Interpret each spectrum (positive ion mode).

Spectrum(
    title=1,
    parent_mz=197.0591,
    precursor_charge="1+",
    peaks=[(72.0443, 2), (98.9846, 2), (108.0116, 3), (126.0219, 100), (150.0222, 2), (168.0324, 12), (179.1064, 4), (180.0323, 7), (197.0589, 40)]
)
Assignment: Likely formula C5H12N2O4S ([M+H]+, ion C5H13N2O4S+). Class: Carboxylic acids and derivatives. Confidence 0.99. Retention 0.9 min.
Possible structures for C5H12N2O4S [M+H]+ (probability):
- 0.20 2-(3-aminopropanoylamino)ethanesulfonic acid, NCCC(=O)NCCS(=O)(=O)O (in silico)
- 0.03 2-aminoethylsulfonyl 3-aminopropanoate, NCCC(=O)OS(=O)(=O)CCN
- 0.77 something else
Annotated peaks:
- m/z 126.0219 C2H8NO3S+ (C3H5NO lost)
- m/z 168.0324 C4H10NO4S+ (CH3N lost)
- m/z 180.0323 C5H10NO4S+ (NH3 lost)
- m/z 197.0589 precursor

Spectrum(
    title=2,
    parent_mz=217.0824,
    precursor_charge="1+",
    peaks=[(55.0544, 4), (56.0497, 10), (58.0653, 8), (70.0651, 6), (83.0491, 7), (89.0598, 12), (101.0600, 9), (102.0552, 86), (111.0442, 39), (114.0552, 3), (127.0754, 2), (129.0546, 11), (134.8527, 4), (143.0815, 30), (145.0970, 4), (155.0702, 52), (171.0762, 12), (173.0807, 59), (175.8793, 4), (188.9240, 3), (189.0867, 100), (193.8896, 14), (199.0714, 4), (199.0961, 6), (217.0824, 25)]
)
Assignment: Likely formula C8H12N2O5 ([M+H]+, ion C8H13N2O5+). Class: Carboxylic acids and derivatives. Confidence 0.85. Retention 0.9 min.
Annotated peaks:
- m/z 55.0544 C4H7+
- m/z 56.0497 C3H6N+
- m/z 58.0653 C3H8N+
- m/z 70.0651 C4H8N+
- m/z 83.0491 C5H7O+
- m/z 89.0598 C4H9O2+
- m/z 101.0600 C5H9O2+
- m/z 102.0552 C4H8NO2+
- m/z 111.0442 C6H7O2+
- m/z 129.0546 C6H9O3+ (C2H4N2O2 lost)
- m/z 143.0815 C6H11N2O2+ (C2H2O3 lost)
- m/z 171.0762 C7H11N2O3+ (CH2O2 lost)
- m/z 189.0867 C7H13N2O4+ (CO lost)
- m/z 199.0714 C8H11N2O4+ (H2O lost)
- m/z 217.0824 precursor

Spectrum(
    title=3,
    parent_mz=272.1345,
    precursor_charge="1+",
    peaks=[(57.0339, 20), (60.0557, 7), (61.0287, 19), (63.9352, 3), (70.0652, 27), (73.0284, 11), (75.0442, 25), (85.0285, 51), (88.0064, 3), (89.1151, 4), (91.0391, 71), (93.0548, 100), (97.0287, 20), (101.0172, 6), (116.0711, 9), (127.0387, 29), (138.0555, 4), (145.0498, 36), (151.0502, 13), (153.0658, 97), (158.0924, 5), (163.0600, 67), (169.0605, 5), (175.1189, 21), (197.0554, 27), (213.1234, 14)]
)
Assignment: Composition C9H22NO8+; not identified further. Confidence 1.00. Retention 1.0 min.
Annotated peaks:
- m/z 57.0339 C3H5O+
- m/z 61.0287 C2H5O2+
- m/z 73.0284 C3H5O2+
- m/z 75.0442 C3H7O2+
- m/z 85.0285 C4H5O2+
- m/z 91.0391 C3H7O3+
- m/z 93.0548 C3H9O3+
- m/z 97.0287 C5H5O2+
- m/z 127.0387 C6H7O3+
- m/z 145.0498 C6H9O4+
- m/z 163.0600 C6H11O5+

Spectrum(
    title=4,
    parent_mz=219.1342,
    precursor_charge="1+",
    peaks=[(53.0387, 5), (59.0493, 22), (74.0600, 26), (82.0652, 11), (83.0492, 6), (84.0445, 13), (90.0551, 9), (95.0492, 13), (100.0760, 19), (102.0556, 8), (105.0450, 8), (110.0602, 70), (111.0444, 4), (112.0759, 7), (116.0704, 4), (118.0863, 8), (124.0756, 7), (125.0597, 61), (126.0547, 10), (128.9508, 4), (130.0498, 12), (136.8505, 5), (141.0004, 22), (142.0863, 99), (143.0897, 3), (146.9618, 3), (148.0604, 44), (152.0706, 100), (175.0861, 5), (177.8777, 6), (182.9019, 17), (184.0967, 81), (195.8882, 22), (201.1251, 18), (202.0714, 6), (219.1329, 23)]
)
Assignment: Composition C9H19N2O4+; not identified further. Confidence 0.99. Retention 1.0 min.
Annotated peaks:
- m/z 53.0387 C4H5+
- m/z 59.0493 C3H7O+
- m/z 74.0600 C3H8NO+
- m/z 82.0652 C5H8N+
- m/z 83.0492 C5H7O+
- m/z 84.0445 C4H6NO+
- m/z 90.0551 C3H8NO2+
- m/z 95.0492 C6H7O+
- m/z 100.0760 C5H10NO+
- m/z 102.0556 C4H8NO2+
- m/z 105.0450 C6H5N2+
- m/z 110.0602 C6H8NO+
- m/z 112.0759 C6H10NO+
- m/z 116.0704 C5H10NO2+
- m/z 118.0863 C5H12NO2+
- m/z 124.0756 C7H10NO+ (C2H9NO3 lost)
- m/z 125.0597 C7H9O2+ (C2H10N2O2 lost)
- m/z 126.0547 C6H8NO2+ (C3H11NO2 lost)
- m/z 130.0498 C5H8NO3+ (C4H11NO lost)
- m/z 142.0863 C7H12NO2+ (C2H7NO2 lost)
- m/z 148.0604 C5H10NO4+ (C4H9N lost)
- m/z 152.0706 C8H10NO2+ (CH9NO2 lost)
- m/z 184.0967 C9H14NO3+ (H2O + NH3 lost)
- m/z 219.1329 precursor

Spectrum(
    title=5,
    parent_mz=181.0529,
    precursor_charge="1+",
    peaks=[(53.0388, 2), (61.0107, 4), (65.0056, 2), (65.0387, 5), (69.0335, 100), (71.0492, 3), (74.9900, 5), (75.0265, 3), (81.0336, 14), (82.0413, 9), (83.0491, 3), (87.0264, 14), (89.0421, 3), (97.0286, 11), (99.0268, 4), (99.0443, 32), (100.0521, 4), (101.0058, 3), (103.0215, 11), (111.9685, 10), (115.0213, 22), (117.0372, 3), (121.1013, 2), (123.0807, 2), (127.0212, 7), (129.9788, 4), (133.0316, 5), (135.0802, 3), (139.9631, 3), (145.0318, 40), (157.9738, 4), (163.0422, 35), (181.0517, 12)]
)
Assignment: Likely formula C6H12O4S ([M+H]+, ion C6H13O4S+). Confidence 0.71. Retention 1.0 min.
Annotated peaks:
- m/z 61.0107 C2H5S+
- m/z 65.0387 C5H5+
- m/z 69.0335 C4H5O+
- m/z 74.9900 C2H3OS+
- m/z 81.0336 C5H5O+
- m/z 87.0264 C4H7S+ (C2H6O4 lost)
- m/z 97.0286 C5H5O2+ (CH8O2S lost)
- m/z 99.0268 C5H7S+ (CH6O4 lost)
- m/z 99.0443 C5H7O2+ (CH6O2S lost)
- m/z 103.0215 C4H7OS+ (C2H6O3 lost)
- m/z 115.0213 C5H7OS+ (CH6O3 lost)
- m/z 127.0212 C6H7OS+ (3 H2O lost)
- m/z 133.0316 C5H9O2S+ (CH4O2 lost)
- m/z 145.0318 C6H9O2S+ (2 H2O lost)
- m/z 163.0422 C6H11O3S+ (H2O lost)
- m/z 181.0517 precursor

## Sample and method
Source given for the study: Cyanobacteria
MS platform: Q Exactive
Study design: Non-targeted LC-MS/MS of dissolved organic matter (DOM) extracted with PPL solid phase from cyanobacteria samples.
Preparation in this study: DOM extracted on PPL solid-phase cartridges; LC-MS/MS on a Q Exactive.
Material: dissolved organic matter PPL extract
Extract: PPL solid phase extraction
Dataset: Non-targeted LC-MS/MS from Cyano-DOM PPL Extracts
